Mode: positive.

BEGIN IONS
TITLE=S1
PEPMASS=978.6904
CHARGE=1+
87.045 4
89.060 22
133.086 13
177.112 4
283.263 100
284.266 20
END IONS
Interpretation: Ion C48H100NO18+, likely [M+NH4]+ of C48H96O18; structure open. Confidence 0.92. It comes off at 5.8 min.
Candidates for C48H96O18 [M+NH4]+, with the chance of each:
  22% CCCCCCCCCCCCCCCC(=O)OCCOCCOCCOCCOCCOCCOCCOCCOCCOCCOCCOCCOCCOCCOCCOCCO (in silico)
  78% something else
Assigned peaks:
  87.045 = C4H7O2+
  89.060 = C4H9O2+
  283.263 = C18H35O2+

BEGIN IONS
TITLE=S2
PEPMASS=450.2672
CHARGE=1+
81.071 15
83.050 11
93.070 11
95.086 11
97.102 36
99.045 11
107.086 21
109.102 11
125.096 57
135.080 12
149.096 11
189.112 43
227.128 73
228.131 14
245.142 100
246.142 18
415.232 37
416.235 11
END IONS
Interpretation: Ion formula C21H40NO9+; adduct and structure open. Confidence 1.00. It comes off at 4.5 min.
Assigned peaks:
  83.050 = C5H7O+
  93.070 = C7H9+
  95.086 = C7H11+
  97.102 = C7H13+
  107.086 = C8H11+
  109.102 = C8H13+
  125.096 = C8H13O+
  135.080 = C9H11O+
  149.096 = C10H13O+
  189.112 = C9H17O4+
  227.128 = C12H19O4+
  245.142 = C15H19NO2+•
  246.142 = C19H18+•
  415.232 = C21H35O8+ (H2O + NH3 lost)

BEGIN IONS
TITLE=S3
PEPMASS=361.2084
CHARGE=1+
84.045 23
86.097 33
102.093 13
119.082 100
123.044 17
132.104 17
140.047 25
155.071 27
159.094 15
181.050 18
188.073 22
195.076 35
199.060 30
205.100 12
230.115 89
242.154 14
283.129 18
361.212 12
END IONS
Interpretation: Ion C15H29N4O6+, likely [M+H]+ of C15H28N4O6; structure open. Confidence 0.97. It comes off at 1.0 min.
Assigned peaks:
  84.045 = C4H6NO+
  86.097 = C5H12N+
  119.082 = C4H11N2O2+
  123.044 = C7H7O2+
  155.071 = C8H11O3+
  181.050 = C9H9O4+
  195.076 = C9H11N2O3+
  199.060 = C9H11O5+
  230.115 = C9H16N3O4+
  242.154 = C14H18N4+•
  283.129 = C13H19N2O5+ (C2H10N2O lost)
  361.212 = C15H29N4O6+ (precursor)

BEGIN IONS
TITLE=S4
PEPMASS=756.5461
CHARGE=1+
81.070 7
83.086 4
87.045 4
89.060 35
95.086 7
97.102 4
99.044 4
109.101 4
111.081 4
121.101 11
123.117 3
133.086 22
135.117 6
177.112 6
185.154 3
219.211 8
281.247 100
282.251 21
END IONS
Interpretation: Ion C38H78NO13+, likely [M+NH4]+ of C38H74O13; structure open. Confidence 0.93. It comes off at 5.7 min.
Candidates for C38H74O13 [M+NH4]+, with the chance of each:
  10% CCCCCCC=CCCCCCCCC(=O)OCCOCCOCCOCCOCCOCCOCCOCCOCCOCCOCCO (in silico)
  3% CCCCCCC(O)CC=CCCCCCCCC(=O)OCCOCCOCCOCCOCCOCCOCCOCCOCCOCCO (in silico)
  87% something else
Assigned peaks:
  81.070 = C6H9+
  89.060 = C4H9O2+
  95.086 = C7H11+
  109.101 = C8H13+
  111.081 = C7H11O+
  121.101 = C9H13+
  135.117 = C10H15+
  177.112 = C8H17O4+
  219.211 = C16H27+
  281.247 = C18H33O2+

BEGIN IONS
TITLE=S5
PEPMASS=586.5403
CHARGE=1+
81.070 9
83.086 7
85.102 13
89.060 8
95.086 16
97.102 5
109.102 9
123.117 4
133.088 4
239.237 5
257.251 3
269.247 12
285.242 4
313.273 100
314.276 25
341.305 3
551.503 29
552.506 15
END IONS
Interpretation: [M+NH4]+ of DG 16:0_16:0, C35H68O5 (rule-based lipid annotation). It comes off at 6.7 min.
Assigned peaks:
  81.070 = C6H9+
  83.086 = C6H11+
  85.102 = C6H13+
  95.086 = C7H11+
  97.102 = C7H13+
  109.102 = C8H13+
  123.117 = C9H15+
  239.237 = C16H31O+
  269.247 = C17H33O2+
  313.273 = C19H37O3+
  551.503 = C35H67O4+ (H2O + NH3 lost)

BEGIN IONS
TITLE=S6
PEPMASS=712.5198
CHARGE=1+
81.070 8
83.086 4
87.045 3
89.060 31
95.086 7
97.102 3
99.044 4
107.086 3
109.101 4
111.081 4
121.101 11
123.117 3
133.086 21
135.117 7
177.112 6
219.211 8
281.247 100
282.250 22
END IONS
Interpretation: Ion C36H74NO12+, likely [M+NH4]+ of C36H70O12; structure open. Confidence 0.93. It comes off at 5.7 min.
Candidates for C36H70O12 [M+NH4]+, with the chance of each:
  7% CCCCCCC(O)CC=CCCCCCCCC(=O)OCCOCCOCCOCCOCCOCCOCCOCCOCCO (in silico)
  3% CCCCCCC=CCCCCCCCC(=O)OCCOCCOCCOCCOCCOCCOCCOCCOCCOCCO (in silico)
  90% something else
Assigned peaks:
  81.070 = C6H9+
  83.086 = C6H11+
  89.060 = C4H9O2+
  95.086 = C7H11+
  109.101 = C8H13+
  111.081 = C7H11O+
  121.101 = C9H13+
  135.117 = C10H15+
  177.112 = C8H17O4+
  219.211 = C16H27+
  281.247 = C18H33O2+

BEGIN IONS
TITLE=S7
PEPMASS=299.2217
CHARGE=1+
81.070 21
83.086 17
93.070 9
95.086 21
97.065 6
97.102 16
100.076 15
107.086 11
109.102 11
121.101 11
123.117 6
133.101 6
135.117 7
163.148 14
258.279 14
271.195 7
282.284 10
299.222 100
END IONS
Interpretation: Ion formula C17H31O4+; adduct and structure open. Confidence 0.96. It comes off at 5.2 min.
Assigned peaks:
  81.070 = C6H9+
  83.086 = C6H11+
  93.070 = C7H9+
  95.086 = C7H11+
  97.065 = C6H9O+
  97.102 = C7H13+
  107.086 = C8H11+
  109.102 = C8H13+
  121.101 = C9H13+
  123.117 = C9H15+
  135.117 = C10H15+
  163.148 = C12H19+
  299.222 = C17H31O4+ (precursor)

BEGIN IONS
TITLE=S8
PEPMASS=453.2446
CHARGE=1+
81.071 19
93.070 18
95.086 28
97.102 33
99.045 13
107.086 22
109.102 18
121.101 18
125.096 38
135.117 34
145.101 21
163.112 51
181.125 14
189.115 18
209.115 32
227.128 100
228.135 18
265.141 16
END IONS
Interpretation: Ion formula C22H38NaO8+; adduct and structure open. Another ion of the same compound would help confirm this. Confidence 0.93. It comes off at 4.4 min.
Assigned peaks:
  93.070 = C7H9+
  95.086 = C7H11+
  97.102 = C7H13+
  99.045 = C5H7O2+
  107.086 = C8H11+
  109.102 = C8H13+
  121.101 = C9H13+
  125.096 = C8H13O+
  135.117 = C10H15+
  145.101 = C11H13+
  163.112 = C11H15O+
  209.115 = C10H18NaO3+
  227.128 = C12H19O4+
  265.141 = C13H22NaO4+

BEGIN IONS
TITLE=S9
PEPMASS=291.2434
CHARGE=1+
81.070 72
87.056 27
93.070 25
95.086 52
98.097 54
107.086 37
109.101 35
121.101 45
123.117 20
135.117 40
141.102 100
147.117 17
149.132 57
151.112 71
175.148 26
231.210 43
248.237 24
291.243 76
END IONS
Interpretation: Best ion formula, uncertain: C18H31N2O+. Confidence 0.89. It comes off at 5.2 min.
Assigned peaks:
  81.070 = C6H9+
  87.056 = C3H7N2O+
  93.070 = C7H9+
  95.086 = C7H11+
  98.097 = C6H12N+
  107.086 = C8H11+
  109.101 = C8H13+
  121.101 = C9H13+
  123.117 = C9H15+
  135.117 = C10H15+
  141.102 = C7H13N2O+
  147.117 = C11H15+
  149.132 = C11H17+
  151.112 = C10H15O+
  175.148 = C13H19+
  231.210 = C17H27+ (CH4N2O lost)
  248.237 = C17H30N+ (HNCO lost)
  291.243 = C18H31N2O+ (precursor)

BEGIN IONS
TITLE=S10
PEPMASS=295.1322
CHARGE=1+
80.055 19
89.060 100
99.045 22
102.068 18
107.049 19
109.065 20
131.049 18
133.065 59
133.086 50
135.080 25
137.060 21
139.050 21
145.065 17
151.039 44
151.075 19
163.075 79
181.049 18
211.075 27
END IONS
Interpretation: Ion formula C19H19O3+; adduct and structure open. Confidence 0.99. It comes off at 2.7 min.
Assigned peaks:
  99.045 = C5H7O2+
  107.049 = C7H7O+
  109.065 = C7H9O+
  131.049 = C9H7O+
  133.065 = C9H9O+
  135.080 = C9H11O+
  137.060 = C8H9O2+
  145.065 = C10H9O+
  151.039 = C8H7O3+
  151.075 = C9H11O2+
  163.075 = C10H11O2+
  211.075 = C14H11O2+ (C5H8O lost)

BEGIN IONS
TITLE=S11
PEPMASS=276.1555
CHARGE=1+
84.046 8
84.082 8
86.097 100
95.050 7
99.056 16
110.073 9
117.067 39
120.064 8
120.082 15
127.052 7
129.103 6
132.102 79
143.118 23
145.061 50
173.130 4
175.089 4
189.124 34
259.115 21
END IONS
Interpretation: Ion C11H22N3O5+, likely [M+H]+ of C11H21N3O5; structure open. Confidence 0.98. It comes off at 0.7 min.
Assigned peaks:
  86.097 = C5H12N+
  99.056 = C4H7N2O+
  129.103 = C6H13N2O+
  132.102 = C6H14NO2+
  143.118 = C7H15N2O+
  145.061 = C5H9N2O3+
  173.130 = C8H17N2O2+
  189.124 = C8H17N2O3+ (C3H5NO2 lost)

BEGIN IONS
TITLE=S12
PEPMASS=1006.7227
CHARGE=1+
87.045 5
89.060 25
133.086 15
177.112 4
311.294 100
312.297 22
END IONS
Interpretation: Ion C50H104NO18+, likely [M+NH4]+ of C50H100O18; structure open. Confidence 0.93. It comes off at 6.0 min.
Candidates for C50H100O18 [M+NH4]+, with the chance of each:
  21% CCCCCCCCCCCCCCCCCC(=O)OCCOCCOCCOCCOCCOCCOCCOCCOCCOCCOCCOCCOCCOCCOCCOCCO (in silico)
  79% something else
Assigned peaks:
  87.045 = C4H7O2+
  89.060 = C4H9O2+
  177.112 = C8H17O4+
  311.294 = C20H39O2+

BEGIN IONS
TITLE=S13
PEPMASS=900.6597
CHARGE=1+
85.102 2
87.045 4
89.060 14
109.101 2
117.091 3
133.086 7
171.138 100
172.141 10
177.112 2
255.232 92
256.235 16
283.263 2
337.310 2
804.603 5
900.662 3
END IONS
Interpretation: Ion C46H94NO15+, likely [M+NH4]+ of C46H90O15; structure open. Confidence 0.91. It comes off at 6.1 min.
Candidates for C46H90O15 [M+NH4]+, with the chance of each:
  22% CCCCCCCCCCCCCC(=O)OCCOCCOCCOCCOCCOCCOCCOCCOCCOCCOCCOCCOC(=O)CCCCCCC (in silico)
  78% something else
Assigned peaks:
  89.060 = C4H9O2+
  171.138 = C10H19O2+
  255.232 = C16H31O2+
  900.662 = C46H94NO15+ (precursor)

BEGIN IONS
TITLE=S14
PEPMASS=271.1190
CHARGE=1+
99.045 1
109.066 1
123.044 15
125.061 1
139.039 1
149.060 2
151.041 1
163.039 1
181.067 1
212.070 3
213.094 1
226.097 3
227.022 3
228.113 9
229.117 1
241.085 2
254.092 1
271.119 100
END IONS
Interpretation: Level 4: C14H14N4O2 | [M+H]+. It comes off at 1.7 min.
Assigned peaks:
  99.045 = C5H7O2+
  123.044 = C7H7O2+
  149.060 = C9H9O2+
  212.070 = C13H10NO2+ (CH5N3 lost)
  226.097 = C13H12N3O+ (CH3NO lost)
  228.113 = C13H14N3O+ (HNCO lost)
  241.085 = C13H11N3O2+•
  254.092 = C14H12N3O2+ (NH3 lost)
  271.119 = C14H15N4O2+ (precursor)

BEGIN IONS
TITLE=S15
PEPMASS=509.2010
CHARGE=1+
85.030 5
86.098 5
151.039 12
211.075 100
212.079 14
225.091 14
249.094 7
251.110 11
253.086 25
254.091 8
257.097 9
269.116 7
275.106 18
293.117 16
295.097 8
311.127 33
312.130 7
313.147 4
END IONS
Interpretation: Ion C25H33O11+, likely [M+H]+ of C25H32O11; structure open. Confidence 0.93. It comes off at 2.0 min.
Assigned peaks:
  151.039 = C8H7O3+
  211.075 = C14H11O2+
  225.091 = C15H13O2+
  253.086 = C16H13O3+
  257.097 = C19H13O+
  269.116 = C17H17O3+
  275.106 = C19H15O2+
  311.127 = C19H19O4+

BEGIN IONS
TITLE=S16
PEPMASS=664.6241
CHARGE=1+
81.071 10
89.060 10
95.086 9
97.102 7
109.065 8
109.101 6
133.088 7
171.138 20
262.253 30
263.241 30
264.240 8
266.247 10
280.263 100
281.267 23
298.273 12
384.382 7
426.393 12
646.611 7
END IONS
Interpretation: Ion formula C42H82NO4+; adduct and structure open. Confidence 0.93. It comes off at 6.7 min.
Assigned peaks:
  81.071 = C6H9+
  95.086 = C7H11+
  97.102 = C7H13+
  109.065 = C7H9O+
  109.101 = C8H13+
  171.138 = C10H19O2+
  262.253 = C18H32N+
  266.247 = C17H32NO+
  280.263 = C18H34NO+
  298.273 = C18H36NO2+
  384.382 = C24H50NO2+
  426.393 = C26H52NO3+
  646.611 = C42H80NO3+ (H2O lost)

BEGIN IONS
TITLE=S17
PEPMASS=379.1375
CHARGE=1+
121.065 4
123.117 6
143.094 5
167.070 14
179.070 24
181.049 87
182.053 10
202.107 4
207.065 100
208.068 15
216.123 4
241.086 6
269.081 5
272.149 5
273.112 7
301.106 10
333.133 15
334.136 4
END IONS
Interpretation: Ion C19H23O8+, likely [M+H]+ of C19H22O8; structure open. Confidence 0.94. It comes off at 2.5 min.
Candidates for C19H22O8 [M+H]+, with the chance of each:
  18% COc1cc(C(=O)C(CO)c2cc(OC)c(O)c(OC)c2)cc(OC)c1O
  7% COc1cc(C(=O)C(CO)Oc2c(OC)cccc2OC)cc(OC)c1O
  75% something else
Assigned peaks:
  123.117 = C9H15+
  167.070 = C9H11O3+
  179.070 = C10H11O3+
  181.049 = C9H9O4+
  207.065 = C11H11O4+
  241.086 = C15H13O3+
  269.081 = C16H13O4+
  273.112 = C16H17O4+
  301.106 = C17H17O5+ (C2H6O3 lost)
  333.133 = C18H21O6+ (CH2O2 lost)

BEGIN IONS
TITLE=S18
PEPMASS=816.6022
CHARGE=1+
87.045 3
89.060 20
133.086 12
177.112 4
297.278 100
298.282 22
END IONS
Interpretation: Ion C41H86NO14+, likely [M+NH4]+ of C41H82O14; structure open. Confidence 0.91. It comes off at 5.9 min.
Candidates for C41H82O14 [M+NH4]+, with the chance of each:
  19% CCCCCCCCCCCCCCCCC(=O)OCCOCCOCCOCCOCCOCCOCCOCCOCCOCCOCCOCCO (in silico)
  81% something else
Assigned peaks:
  89.060 = C4H9O2+
  297.278 = C19H37O2+

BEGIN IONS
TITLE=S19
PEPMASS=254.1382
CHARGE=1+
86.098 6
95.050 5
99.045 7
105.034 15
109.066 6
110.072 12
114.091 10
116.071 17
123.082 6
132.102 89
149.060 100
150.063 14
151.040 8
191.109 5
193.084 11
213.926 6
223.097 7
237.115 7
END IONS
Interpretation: Ion C13H20NO4+, likely [M+H]+ of C13H19NO4; structure open. Confidence 0.95. It comes off at 1.5 min.
Candidates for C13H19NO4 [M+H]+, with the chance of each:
  15% 2-[bis(2-hydroxyethyl)amino]ethyl benzoate, O=C(OCCN(CCO)CCO)c1ccccc1 (in silico)
  5% CC[N+]([O-])(CCO)CCOC(=O)c1ccccc1 (in silico)
  80% something else
Assigned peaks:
  105.034 = C7H5O+
  114.091 = C6H12NO+
  116.071 = C5H10NO2+
  132.102 = C6H14NO2+
  149.060 = C9H9O2+
  151.040 = C8H7O3+
  223.097 = C12H15O4+ (CH5N lost)

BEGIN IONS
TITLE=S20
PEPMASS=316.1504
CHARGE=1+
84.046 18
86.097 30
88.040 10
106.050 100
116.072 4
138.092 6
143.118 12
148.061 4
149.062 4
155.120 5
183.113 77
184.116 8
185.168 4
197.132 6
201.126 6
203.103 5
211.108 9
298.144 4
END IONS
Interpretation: Ion formula C13H22N3O6+; adduct and structure open. Confidence 0.93. It comes off at 0.6 min.
Assigned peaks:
  86.097 = C5H12N+
  88.040 = C3H6NO2+
  106.050 = C3H8NO3+
  138.092 = C8H12NO+
  143.118 = C7H15N2O+
  148.061 = C5H10NO4+
  183.113 = C9H15N2O2+
  203.103 = C8H15N2O4+
  211.108 = C10H15N2O3+

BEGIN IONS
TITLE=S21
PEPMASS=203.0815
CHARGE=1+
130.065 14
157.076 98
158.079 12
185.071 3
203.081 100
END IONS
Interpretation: Ion formula C11H11N2O2+; adduct and structure open. Confidence 1.00. It comes off at 3.0 min.
Candidates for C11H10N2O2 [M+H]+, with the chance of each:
  11% Imino-tryptophan, N=C(Cc1c[nH]c2ccccc12)C(=O)O
  89% something else
Assigned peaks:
  130.065 = C9H8N+ (C2H3NO2 lost)
  157.076 = C10H9N2+ (CH2O2 lost)
  203.081 = C11H11N2O2+ (precursor)

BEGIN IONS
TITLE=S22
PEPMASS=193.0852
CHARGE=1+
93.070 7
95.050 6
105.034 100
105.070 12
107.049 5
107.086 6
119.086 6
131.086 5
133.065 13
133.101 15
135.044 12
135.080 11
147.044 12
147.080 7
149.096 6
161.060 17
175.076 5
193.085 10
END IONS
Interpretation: Ion formula C11H13O3+; adduct and structure open. Confidence 0.99. It comes off at 2.2 min.
Assigned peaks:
  93.070 = C7H9+
  95.050 = C6H7O+ (C5H6O2 lost)
  105.034 = C7H5O+ (C4H8O2 lost)
  105.070 = C8H9+ (C3H4O3 lost)
  107.049 = C7H7O+ (C4H6O2 lost)
  107.086 = C8H11+ (C3H2O3 lost)
  119.086 = C9H11+ (C2H2O3 lost)
  131.086 = C10H11+ (CH2O3 lost)
  133.065 = C9H9O+ (C2H4O2 lost)
  135.044 = C8H7O2+ (C3H6O lost)
  135.080 = C9H11O+ (C2H2O2 lost)
  147.044 = C9H7O2+ (C2H6O lost)
  147.080 = C10H11O+ (CH2O2 lost)
  149.096 = C10H13O+ (CO2 lost)
  161.060 = C10H9O2+ (CH4O lost)
  175.076 = C11H11O2+ (H2O lost)
  193.085 = C11H13O3+ (precursor)

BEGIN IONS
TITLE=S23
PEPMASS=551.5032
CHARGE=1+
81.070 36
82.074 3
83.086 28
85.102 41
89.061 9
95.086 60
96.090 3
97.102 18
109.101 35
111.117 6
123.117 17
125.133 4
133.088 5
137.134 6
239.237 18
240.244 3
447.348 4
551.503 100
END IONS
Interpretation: Ion formula C35H67O4+; adduct and structure open. Confidence 0.96. It comes off at 6.2 min.
Assigned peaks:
  81.070 = C6H9+
  83.086 = C6H11+
  85.102 = C6H13+
  95.086 = C7H11+
  97.102 = C7H13+
  109.101 = C8H13+
  111.117 = C8H15+
  123.117 = C9H15+
  125.133 = C9H17+
  239.237 = C16H31O+
  551.503 = C35H67O4+ (precursor)

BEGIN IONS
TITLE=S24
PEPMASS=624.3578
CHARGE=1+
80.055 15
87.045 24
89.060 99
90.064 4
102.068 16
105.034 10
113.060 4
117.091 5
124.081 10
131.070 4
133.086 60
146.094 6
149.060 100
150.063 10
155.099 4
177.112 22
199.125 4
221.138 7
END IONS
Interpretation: Ion C29H54NO13+, likely [M+NH4]+ of C29H50O13; structure open. Confidence 0.93. It comes off at 3.7 min.
Candidates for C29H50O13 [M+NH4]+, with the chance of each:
  21% O=C(OCCOCCOCCOCCOCCOCCOCCOCCOCCOCCOCCO)c1ccccc1 (in silico)
  79% something else
Assigned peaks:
  87.045 = C4H7O2+
  89.060 = C4H9O2+
  105.034 = C7H5O+
  117.091 = C6H13O2+
  131.070 = C6H11O3+
  149.060 = C9H9O2+
  177.112 = C8H17O4+
  221.138 = C10H21O5+

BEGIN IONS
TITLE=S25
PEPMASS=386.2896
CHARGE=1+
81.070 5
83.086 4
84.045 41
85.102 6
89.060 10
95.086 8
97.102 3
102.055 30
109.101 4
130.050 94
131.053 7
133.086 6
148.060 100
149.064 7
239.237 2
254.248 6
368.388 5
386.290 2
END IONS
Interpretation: C21H39NO5, [M+H]+, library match (level 2). SMILES CCCCCCCCCCCCCCCC(=O)NC(CCC(=O)O)C(=O)O Chain, branch and double-bond positions are not determined. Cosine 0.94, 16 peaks. It comes off at 5.5 min.
Assigned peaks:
  81.070 = C6H9+
  83.086 = C6H11+
  84.045 = C4H6NO+
  85.102 = C6H13+
  95.086 = C7H11+
  97.102 = C7H13+
  102.055 = C4H8NO2+
  109.101 = C8H13+
  130.050 = C5H8NO3+
  148.060 = C5H10NO4+
  239.237 = C16H31O+
  386.290 = C21H40NO5+ (precursor)

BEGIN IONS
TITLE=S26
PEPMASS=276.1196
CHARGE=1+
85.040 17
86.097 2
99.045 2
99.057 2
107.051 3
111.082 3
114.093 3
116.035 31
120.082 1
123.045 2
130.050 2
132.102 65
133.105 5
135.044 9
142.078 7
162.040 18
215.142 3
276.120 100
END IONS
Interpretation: Ion C13H19NNaO4+, likely [M+Na]+ of C13H19NO4; structure open. Likely class: Benzene and substituted derivatives. Another ion of the same compound would help confirm this. Confidence 0.91. It comes off at 1.5 min.
Assigned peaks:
  116.035 = C4H6NO3+
  132.102 = C6H14NO2+
  135.044 = C8H7O2+
  142.078 = C11H10+•
  276.120 = C13H19NNaO4+ (precursor)

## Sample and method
Listed for the study as a whole: Homo sapiens, environmental samples
Instrument: Orbitrap (Q-Exactive)
Preparation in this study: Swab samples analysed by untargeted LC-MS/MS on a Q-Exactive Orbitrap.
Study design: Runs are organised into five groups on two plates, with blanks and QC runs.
Sample: material: swab
